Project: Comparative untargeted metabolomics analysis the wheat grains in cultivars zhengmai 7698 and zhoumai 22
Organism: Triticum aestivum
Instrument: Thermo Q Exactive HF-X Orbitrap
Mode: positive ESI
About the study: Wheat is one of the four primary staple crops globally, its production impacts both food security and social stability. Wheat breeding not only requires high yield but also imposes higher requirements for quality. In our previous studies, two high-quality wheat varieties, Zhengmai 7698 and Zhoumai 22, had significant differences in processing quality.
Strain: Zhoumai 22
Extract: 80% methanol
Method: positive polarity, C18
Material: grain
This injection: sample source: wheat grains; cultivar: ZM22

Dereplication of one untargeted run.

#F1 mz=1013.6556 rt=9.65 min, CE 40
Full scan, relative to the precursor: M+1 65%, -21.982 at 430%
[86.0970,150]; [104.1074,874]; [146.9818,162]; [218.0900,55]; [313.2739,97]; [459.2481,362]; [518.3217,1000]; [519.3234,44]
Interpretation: The ion is C48H100N2NaO14P2+. (p = 0.99).
Fragment ions: m/z 86.0970 C5H12N+; m/z 104.1074 C5H14NO+; m/z 146.9818 C2H5NaO4P+

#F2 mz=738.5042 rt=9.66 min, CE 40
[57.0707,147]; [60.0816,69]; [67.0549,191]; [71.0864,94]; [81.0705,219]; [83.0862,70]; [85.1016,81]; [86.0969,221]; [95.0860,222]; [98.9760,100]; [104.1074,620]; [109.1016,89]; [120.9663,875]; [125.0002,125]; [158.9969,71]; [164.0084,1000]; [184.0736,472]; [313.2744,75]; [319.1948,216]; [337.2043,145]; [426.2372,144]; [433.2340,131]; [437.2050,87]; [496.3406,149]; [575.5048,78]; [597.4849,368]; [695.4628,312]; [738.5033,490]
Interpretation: The ion is C39H74NNaO8P+. (p = 0.91).
Fragment ions: m/z 57.0707 C4H9+; m/z 60.0816 C3H10N+; m/z 67.0549 C5H7+; m/z 71.0864 C5H11+; m/z 81.0705 C6H9+; m/z 83.0862 C6H11+; m/z 85.1016 C6H13+; m/z 86.0969 C5H12N+; m/z 95.0860 C7H11+; m/z 104.1074 C5H14NO+; m/z 109.1016 C8H13+; m/z 164.0084 C2H8NNaO4P+; m/z 313.2744 C19H37O3+; m/z 319.1948 C22H25NO+•; m/z 337.2043 C22H27NO2+•; m/z 433.2340 C19H39NaO7P+; m/z 496.3406 C24H51NO7P+; m/z 597.4849 C37H66NaO4+ (loss of C2H8NO4P); m/z 695.4628 C37H69NaO8P+ (loss of C2H5N); m/z 738.5033 C39H74NNaO8P+ precursor

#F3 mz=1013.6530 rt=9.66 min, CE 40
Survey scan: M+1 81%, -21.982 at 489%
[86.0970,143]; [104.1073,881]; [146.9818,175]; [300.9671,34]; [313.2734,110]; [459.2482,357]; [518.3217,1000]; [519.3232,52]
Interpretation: The ion is C48H100N2NaO14P2+. (p = 0.99).
Fragment ions: m/z 86.0970 C5H12N+; m/z 104.1073 C5H14NO+; m/z 146.9818 C2H5NaO4P+; m/z 313.2734 C19H37O3+

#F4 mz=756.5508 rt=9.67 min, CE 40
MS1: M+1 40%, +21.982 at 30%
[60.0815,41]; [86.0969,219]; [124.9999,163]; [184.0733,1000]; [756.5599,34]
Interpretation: phosphatidylcholine; PC 34:3; C42H78NO8P; [M+H]+. Sum composition; the individual chains are not resolved.
Fragment ions: m/z 60.0815 C3H10N+; m/z 86.0969 C5H12N+; m/z 124.9999 C2H6O4P+; m/z 184.0733 C5H15NO4P+; m/z 756.5599 C42H79NO8P+ precursor

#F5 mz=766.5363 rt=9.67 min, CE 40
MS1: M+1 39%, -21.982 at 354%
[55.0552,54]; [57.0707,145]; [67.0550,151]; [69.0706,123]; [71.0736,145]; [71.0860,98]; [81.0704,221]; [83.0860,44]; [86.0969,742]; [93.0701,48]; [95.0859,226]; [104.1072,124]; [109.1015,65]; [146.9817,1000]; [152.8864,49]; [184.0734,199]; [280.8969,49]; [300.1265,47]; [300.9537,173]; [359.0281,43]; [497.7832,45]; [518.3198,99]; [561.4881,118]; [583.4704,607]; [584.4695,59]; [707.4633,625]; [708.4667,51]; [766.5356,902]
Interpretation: Likely formula C41H78NO8P ([M+Na]+, ion C41H78NNaO8P+). Likely class: Glycerophospholipids. (p = 0.97).
Fragment ions: m/z 55.0552 C4H7+; m/z 57.0707 C4H9+; m/z 67.0550 C5H7+; m/z 69.0706 C5H9+; m/z 71.0860 C5H11+; m/z 81.0704 C6H9+; m/z 83.0860 C6H11+; m/z 86.0969 C5H12N+; m/z 93.0701 C7H9+; m/z 95.0859 C7H11+; m/z 104.1072 C5H14NO+; m/z 109.1015 C8H13+; m/z 146.9817 C2H5NaO4P+; m/z 707.4633 C38H69NaO8P+ (loss of C3H9N); m/z 766.5356 C41H78NNaO8P+ precursor

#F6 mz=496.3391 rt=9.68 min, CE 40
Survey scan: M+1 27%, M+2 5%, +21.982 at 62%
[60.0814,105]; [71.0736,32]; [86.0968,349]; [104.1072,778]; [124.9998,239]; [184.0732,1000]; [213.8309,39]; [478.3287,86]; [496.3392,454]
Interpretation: Lipid: LPC 16:0 (C24H50NO7P, [M+H]+).
Fragment ions: m/z 60.0814 C3H10N+; m/z 86.0968 C5H12N+; m/z 104.1072 C5H14NO+; m/z 124.9998 C2H6O4P+; m/z 184.0732 C5H15NO4P+; m/z 478.3287 C24H49NO6P+ (loss of H2O); m/z 496.3392 C24H51NO7P+ precursor

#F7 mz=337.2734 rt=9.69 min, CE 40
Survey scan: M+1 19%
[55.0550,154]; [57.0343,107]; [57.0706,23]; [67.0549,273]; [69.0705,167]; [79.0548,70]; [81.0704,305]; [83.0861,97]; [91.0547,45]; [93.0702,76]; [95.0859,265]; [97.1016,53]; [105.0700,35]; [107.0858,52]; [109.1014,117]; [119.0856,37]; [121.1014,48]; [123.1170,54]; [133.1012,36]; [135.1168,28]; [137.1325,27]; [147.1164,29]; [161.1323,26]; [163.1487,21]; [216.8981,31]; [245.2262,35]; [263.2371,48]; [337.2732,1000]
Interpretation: The ion is C21H37O3+. (p = 1.00).
Fragment ions: m/z 55.0550 C4H7+; m/z 57.0343 C3H5O+; m/z 57.0706 C4H9+; m/z 67.0549 C5H7+; m/z 69.0705 C5H9+; m/z 79.0548 C6H7+; m/z 81.0704 C6H9+; m/z 83.0861 C6H11+; m/z 91.0547 C7H7+; m/z 93.0702 C7H9+; m/z 95.0859 C7H11+; m/z 97.1016 C7H13+; m/z 105.0700 C8H9+; m/z 107.0858 C8H11+; m/z 109.1014 C8H13+; m/z 119.0856 C9H11+; m/z 121.1014 C9H13+; m/z 123.1170 C9H15+; m/z 133.1012 C10H13+; m/z 135.1168 C10H15+; m/z 137.1325 C10H17+; m/z 147.1164 C11H15+ (loss of C10H22O3); m/z 161.1323 C12H17+ (loss of C9H20O3); m/z 163.1487 C12H19+ (loss of C9H18O3); m/z 245.2262 C18H29+ (loss of C3H8O3); m/z 263.2371 C18H31O+ (loss of C3H6O2); m/z 337.2732 C21H37O3+ precursor

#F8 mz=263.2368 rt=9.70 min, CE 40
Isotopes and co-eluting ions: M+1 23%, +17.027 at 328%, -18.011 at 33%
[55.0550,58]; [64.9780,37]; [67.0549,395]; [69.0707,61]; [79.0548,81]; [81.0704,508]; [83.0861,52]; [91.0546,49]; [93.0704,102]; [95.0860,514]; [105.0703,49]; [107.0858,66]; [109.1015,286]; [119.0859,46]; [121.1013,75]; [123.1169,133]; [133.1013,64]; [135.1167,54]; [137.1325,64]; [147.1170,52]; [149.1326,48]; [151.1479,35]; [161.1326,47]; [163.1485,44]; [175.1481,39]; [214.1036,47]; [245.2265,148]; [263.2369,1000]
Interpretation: The ion is C18H31O+. (p = 1.00).
Fragment ions: m/z 55.0550 C4H7+; m/z 67.0549 C5H7+ (loss of C13H24O); m/z 69.0707 C5H9+ (loss of C13H22O); m/z 79.0548 C6H7+ (loss of C12H24O); m/z 81.0704 C6H9+ (loss of C12H22O); m/z 83.0861 C6H11+ (loss of C12H20O); m/z 91.0546 C7H7+ (loss of C11H24O); m/z 93.0704 C7H9+ (loss of C11H22O); m/z 95.0860 C7H11+ (loss of C11H20O); m/z 105.0703 C8H9+ (loss of C10H22O); m/z 107.0858 C8H11+ (loss of C10H20O); m/z 109.1015 C8H13+ (loss of C10H18O); m/z 119.0859 C9H11+ (loss of C9H20O); m/z 121.1013 C9H13+ (loss of C9H18O); m/z 123.1169 C9H15+ (loss of C9H16O); m/z 133.1013 C10H13+ (loss of C8H18O); m/z 135.1167 C10H15+ (loss of C8H16O); m/z 137.1325 C10H17+ (loss of C8H14O); m/z 147.1170 C11H15+ (loss of C7H16O); m/z 149.1326 C11H17+ (loss of C7H14O); m/z 151.1479 C11H19+ (loss of C7H12O); m/z 161.1326 C12H17+ (loss of C6H14O); m/z 163.1485 C12H19+ (loss of C6H12O); m/z 175.1481 C13H19+ (loss of C5H12O); m/z 245.2265 C18H29+ (loss of H2O); m/z 263.2369 C18H31O+ precursor

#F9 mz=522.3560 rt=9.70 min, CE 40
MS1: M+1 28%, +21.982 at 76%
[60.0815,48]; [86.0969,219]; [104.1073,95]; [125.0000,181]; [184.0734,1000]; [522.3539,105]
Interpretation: lysophosphatidylcholine; LPC 18:1; C26H52NO7P; [M+H]+.
Fragment ions: m/z 60.0815 C3H10N+; m/z 86.0969 C5H12N+; m/z 104.1073 C5H14NO+; m/z 125.0000 C2H6O4P+; m/z 184.0734 C5H15NO4P+; m/z 522.3539 C26H53NO7P+ precursor

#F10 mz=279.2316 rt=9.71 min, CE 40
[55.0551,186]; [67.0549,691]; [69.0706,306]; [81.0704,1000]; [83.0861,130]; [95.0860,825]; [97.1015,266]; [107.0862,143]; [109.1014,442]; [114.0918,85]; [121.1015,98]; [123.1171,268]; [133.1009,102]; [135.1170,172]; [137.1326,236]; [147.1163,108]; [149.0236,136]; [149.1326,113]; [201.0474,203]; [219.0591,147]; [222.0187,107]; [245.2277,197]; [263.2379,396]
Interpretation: The ion is C18H31O2+. (p = 1.00).
Fragment ions: m/z 55.0551 C4H7+; m/z 67.0549 C5H7+; m/z 69.0706 C5H9+; m/z 81.0704 C6H9+ (loss of C12H22O2); m/z 83.0861 C6H11+ (loss of C12H20O2); m/z 95.0860 C7H11+ (loss of C11H20O2); m/z 97.1015 C7H13+ (loss of C11H18O2); m/z 107.0862 C8H11+ (loss of C10H20O2); m/z 109.1014 C8H13+ (loss of C10H18O2); m/z 121.1015 C9H13+ (loss of C9H18O2); m/z 123.1171 C9H15+ (loss of C9H16O2); m/z 133.1009 C10H13+ (loss of C8H18O2); m/z 135.1170 C10H15+ (loss of C8H16O2); m/z 137.1326 C10H17+ (loss of C8H14O2); m/z 147.1163 C11H15+ (loss of C7H16O2); m/z 149.1326 C11H17+ (loss of C7H14O2)

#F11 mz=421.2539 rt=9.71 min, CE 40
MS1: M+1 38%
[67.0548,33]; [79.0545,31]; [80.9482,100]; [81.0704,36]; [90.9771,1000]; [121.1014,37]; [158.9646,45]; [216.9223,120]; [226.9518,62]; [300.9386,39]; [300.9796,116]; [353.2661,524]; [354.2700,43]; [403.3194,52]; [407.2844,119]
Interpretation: Unknown.

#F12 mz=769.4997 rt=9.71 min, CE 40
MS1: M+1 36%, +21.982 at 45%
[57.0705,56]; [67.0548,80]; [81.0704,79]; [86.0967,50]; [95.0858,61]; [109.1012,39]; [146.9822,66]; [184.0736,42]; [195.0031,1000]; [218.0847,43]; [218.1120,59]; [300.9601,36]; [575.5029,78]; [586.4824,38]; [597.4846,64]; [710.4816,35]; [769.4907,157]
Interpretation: Likely formula C40H75O10P ([M+Na]+, ion C40H75NaO10P+). (p = 0.95).
Fragment ions: m/z 57.0705 C4H9+; m/z 67.0548 C5H7+; m/z 81.0704 C6H9+; m/z 95.0858 C7H11+; m/z 146.9822 C2H5NaO4P+; m/z 195.0031 C3H9NaO6P+; m/z 597.4846 C37H66NaO4+ (loss of C3H9O6P)

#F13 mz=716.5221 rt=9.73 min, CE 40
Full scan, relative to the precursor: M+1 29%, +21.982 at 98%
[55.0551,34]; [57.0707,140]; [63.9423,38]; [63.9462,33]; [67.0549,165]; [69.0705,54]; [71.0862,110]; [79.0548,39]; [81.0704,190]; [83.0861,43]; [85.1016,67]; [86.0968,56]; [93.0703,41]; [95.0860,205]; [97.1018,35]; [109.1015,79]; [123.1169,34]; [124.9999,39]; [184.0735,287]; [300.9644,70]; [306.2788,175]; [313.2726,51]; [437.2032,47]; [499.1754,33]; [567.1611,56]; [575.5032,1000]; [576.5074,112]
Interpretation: The ion is C39H75NO8P+. (p = 1.00).
Fragment ions: m/z 57.0707 C4H9+; m/z 67.0549 C5H7+; m/z 69.0705 C5H9+; m/z 71.0862 C5H11+; m/z 81.0704 C6H9+; m/z 83.0861 C6H11+; m/z 85.1016 C6H13+; m/z 86.0968 C5H12N+; m/z 93.0703 C7H9+; m/z 95.0860 C7H11+; m/z 109.1015 C8H13+; m/z 184.0735 C5H15NO4P+; m/z 306.2788 C20H36NO+; m/z 575.5032 C37H67O4+ (loss of C2H8NO4P)

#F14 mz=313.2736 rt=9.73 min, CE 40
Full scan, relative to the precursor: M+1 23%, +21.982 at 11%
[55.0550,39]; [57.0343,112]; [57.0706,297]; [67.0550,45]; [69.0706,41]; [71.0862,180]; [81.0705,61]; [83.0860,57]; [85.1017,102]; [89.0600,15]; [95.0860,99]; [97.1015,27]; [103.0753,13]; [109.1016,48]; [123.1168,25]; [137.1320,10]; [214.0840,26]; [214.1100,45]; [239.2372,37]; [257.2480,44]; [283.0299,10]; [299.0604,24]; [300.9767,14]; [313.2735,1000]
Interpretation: The ion is C19H37O3+. Likely class: Glycerolipids. (p = 1.00).
Fragment ions: m/z 55.0550 C4H7+; m/z 57.0343 C3H5O+; m/z 57.0706 C4H9+; m/z 67.0550 C5H7+; m/z 69.0706 C5H9+; m/z 71.0862 C5H11+; m/z 81.0705 C6H9+; m/z 83.0860 C6H11+; m/z 85.1017 C6H13+; m/z 95.0860 C7H11+; m/z 97.1015 C7H13+; m/z 103.0753 C5H11O2+; m/z 109.1016 C8H13+; m/z 123.1168 C9H15+ (loss of C10H22O3); m/z 239.2372 C16H31O+ (loss of C3H6O2); m/z 257.2480 C16H33O2+ (loss of C3H4O); m/z 313.2735 C19H37O3+ precursor

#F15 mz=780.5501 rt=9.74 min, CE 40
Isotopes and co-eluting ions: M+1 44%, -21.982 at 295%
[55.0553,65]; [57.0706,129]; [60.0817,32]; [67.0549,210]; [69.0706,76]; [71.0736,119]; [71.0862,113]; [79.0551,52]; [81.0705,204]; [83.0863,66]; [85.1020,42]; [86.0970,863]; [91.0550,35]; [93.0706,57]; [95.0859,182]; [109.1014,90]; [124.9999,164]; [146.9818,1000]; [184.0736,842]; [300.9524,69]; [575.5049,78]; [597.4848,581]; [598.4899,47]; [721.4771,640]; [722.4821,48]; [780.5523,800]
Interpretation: [M+Na]+ of PC 34:2, C42H80NO8P. Another ion of the same compound would help confirm this. (p = 0.90).
Fragment ions: m/z 55.0553 C4H7+; m/z 57.0706 C4H9+; m/z 67.0549 C5H7+; m/z 69.0706 C5H9+; m/z 71.0862 C5H11+; m/z 79.0551 C6H7+; m/z 81.0705 C6H9+; m/z 83.0863 C6H11+; m/z 85.1020 C6H13+; m/z 86.0970 C5H12N+; m/z 93.0706 C7H9+; m/z 95.0859 C7H11+; m/z 109.1014 C8H13+; m/z 146.9818 C2H5NaO4P+; m/z 721.4771 C39H71NaO8P+ (loss of C3H9N); m/z 780.5523 C42H80NNaO8P+ precursor

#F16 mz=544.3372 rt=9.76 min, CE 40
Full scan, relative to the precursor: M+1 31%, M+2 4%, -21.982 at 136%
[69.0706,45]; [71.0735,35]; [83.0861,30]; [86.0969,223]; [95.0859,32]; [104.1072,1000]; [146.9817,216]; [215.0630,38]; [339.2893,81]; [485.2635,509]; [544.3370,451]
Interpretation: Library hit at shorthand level: LPC 18:1 | C26H52NO7P | [M+Na]+. Double-bond position and branching are not determined.
Fragment ions: m/z 83.0861 C6H11+; m/z 86.0969 C5H12N+; m/z 95.0859 C7H11+; m/z 104.1072 C5H14NO+; m/z 146.9817 C2H5NaO4P+; m/z 485.2635 C23H43NaO7P+ (loss of C3H9N); m/z 544.3370 C26H52NNaO7P+ precursor

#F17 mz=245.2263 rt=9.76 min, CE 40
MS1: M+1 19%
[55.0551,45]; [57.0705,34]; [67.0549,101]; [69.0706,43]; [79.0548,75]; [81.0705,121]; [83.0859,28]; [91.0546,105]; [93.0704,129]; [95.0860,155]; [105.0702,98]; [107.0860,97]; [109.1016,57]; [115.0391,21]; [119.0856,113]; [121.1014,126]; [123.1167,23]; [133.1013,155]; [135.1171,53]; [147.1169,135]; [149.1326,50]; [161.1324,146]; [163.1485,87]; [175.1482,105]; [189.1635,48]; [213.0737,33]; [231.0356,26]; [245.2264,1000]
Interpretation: The ion is C18H29+. (p = 1.00).
Fragment ions: m/z 55.0551 C4H7+ (loss of C14H22); m/z 57.0705 C4H9+ (loss of C14H20); m/z 67.0549 C5H7+ (loss of C13H22); m/z 69.0706 C5H9+ (loss of C13H20); m/z 79.0548 C6H7+ (loss of C12H22); m/z 81.0705 C6H9+ (loss of C12H20); m/z 83.0859 C6H11+ (loss of C12H18); m/z 91.0546 C7H7+ (loss of C11H22); m/z 93.0704 C7H9+ (loss of C11H20); m/z 95.0860 C7H11+ (loss of C11H18); m/z 105.0702 C8H9+ (loss of C10H20); m/z 107.0860 C8H11+ (loss of C10H18); m/z 109.1016 C8H13+ (loss of C10H16); m/z 119.0856 C9H11+ (loss of C9H18); m/z 121.1014 C9H13+ (loss of C9H16); m/z 123.1167 C9H15+ (loss of C9H14); m/z 133.1013 C10H13+ (loss of C8H16); m/z 135.1171 C10H15+ (loss of C8H14); m/z 147.1169 C11H15+ (loss of C7H14); m/z 149.1326 C11H17+ (loss of C7H12); m/z 161.1324 C12H17+ (loss of C6H12); m/z 163.1485 C12H19+ (loss of C6H10); m/z 175.1482 C13H19+ (loss of C5H10); m/z 189.1635 C14H21+ (loss of C4H8); m/z 245.2264 C18H29+ precursor

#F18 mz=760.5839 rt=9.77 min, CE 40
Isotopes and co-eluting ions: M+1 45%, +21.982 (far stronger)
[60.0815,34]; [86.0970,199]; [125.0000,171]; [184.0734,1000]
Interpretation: Fragments are those of a phosphatidylcholine. Mass fits PC 34:1, C42H82NO8P, as [M+H]+. Sum composition; the individual chains are not resolved.
Fragment ions: m/z 86.0970 C5H12N+; m/z 125.0000 C2H6O4P+; m/z 184.0734 C5H15NO4P+

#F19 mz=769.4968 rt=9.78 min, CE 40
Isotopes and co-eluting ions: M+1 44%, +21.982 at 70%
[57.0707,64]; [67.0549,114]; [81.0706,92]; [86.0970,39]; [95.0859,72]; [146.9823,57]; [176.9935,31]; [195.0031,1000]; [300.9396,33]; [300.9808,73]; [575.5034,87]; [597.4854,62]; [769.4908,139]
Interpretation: Likely formula C40H75O10P ([M+Na]+, ion C40H75NaO10P+). Likely class: Glycerophospholipids. (p = 0.95).
Fragment ions: m/z 57.0707 C4H9+; m/z 67.0549 C5H7+; m/z 81.0706 C6H9+; m/z 95.0859 C7H11+; m/z 146.9823 C2H5NaO4P+; m/z 195.0031 C3H9NaO6P+

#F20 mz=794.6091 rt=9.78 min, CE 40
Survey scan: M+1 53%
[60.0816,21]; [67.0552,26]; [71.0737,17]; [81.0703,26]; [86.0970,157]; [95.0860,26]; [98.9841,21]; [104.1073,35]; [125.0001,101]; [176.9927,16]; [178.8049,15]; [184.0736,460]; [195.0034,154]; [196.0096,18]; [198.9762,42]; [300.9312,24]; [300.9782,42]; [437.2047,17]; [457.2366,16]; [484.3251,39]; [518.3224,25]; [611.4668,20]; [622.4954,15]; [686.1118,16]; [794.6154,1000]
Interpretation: [M+H]+ of PC O-38:5, C46H84NO7P (rule-based lipid annotation). Sum composition; the individual chains are not resolved.
Fragment ions: m/z 60.0816 C3H10N+; m/z 67.0552 C5H7+; m/z 81.0703 C6H9+; m/z 86.0970 C5H12N+; m/z 95.0860 C7H11+; m/z 98.9841 H4O4P+; m/z 104.1073 C5H14NO+; m/z 125.0001 C2H6O4P+; m/z 184.0736 C5H15NO4P+; m/z 794.6154 C46H85NO7P+ precursor

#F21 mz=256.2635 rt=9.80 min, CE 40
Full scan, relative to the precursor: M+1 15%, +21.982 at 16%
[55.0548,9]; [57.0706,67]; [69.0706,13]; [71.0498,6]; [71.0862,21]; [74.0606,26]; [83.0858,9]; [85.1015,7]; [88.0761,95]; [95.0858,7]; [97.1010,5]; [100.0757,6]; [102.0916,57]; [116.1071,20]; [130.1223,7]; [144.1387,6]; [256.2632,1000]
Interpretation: C16H33NO, seen as [M+H]+. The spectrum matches Palmitamide, CCCCCCCCCCCCCCCC(N)=O (MSI level 2). Chain, branch and double-bond positions are not determined.
Fragment ions: m/z 55.0548 C4H7+; m/z 57.0706 C4H9+ (loss of C12H25NO); m/z 69.0706 C5H9+ (loss of C11H25NO); m/z 71.0498 C4H7O+ (loss of C12H27N); m/z 71.0862 C5H11+ (loss of C11H23NO); m/z 74.0606 C3H8NO+ (loss of C13H26); m/z 83.0858 C6H11+ (loss of C10H23NO); m/z 85.1015 C6H13+ (loss of C10H21NO); m/z 88.0761 C4H10NO+ (loss of C12H24); m/z 95.0858 C7H11+ (loss of C9H23NO); m/z 97.1010 C7H13+ (loss of C9H21NO); m/z 100.0757 C5H10NO+ (loss of C11H24); m/z 102.0916 C5H12NO+ (loss of C11H22); m/z 116.1071 C6H14NO+ (loss of C10H20); m/z 130.1223 C7H16NO+ (loss of C9H18); m/z 256.2632 C16H34NO+ precursor

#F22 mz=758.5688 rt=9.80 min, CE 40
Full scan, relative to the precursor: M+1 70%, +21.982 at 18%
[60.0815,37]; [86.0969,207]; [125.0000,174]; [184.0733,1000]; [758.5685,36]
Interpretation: phosphatidylcholine; PC 34:2; C42H80NO8P; [M+H]+. Sum composition; the individual chains are not resolved.
Fragment ions: m/z 86.0969 C5H12N+; m/z 125.0000 C2H6O4P+; m/z 184.0733 C5H15NO4P+; m/z 758.5685 C42H81NO8P+ precursor
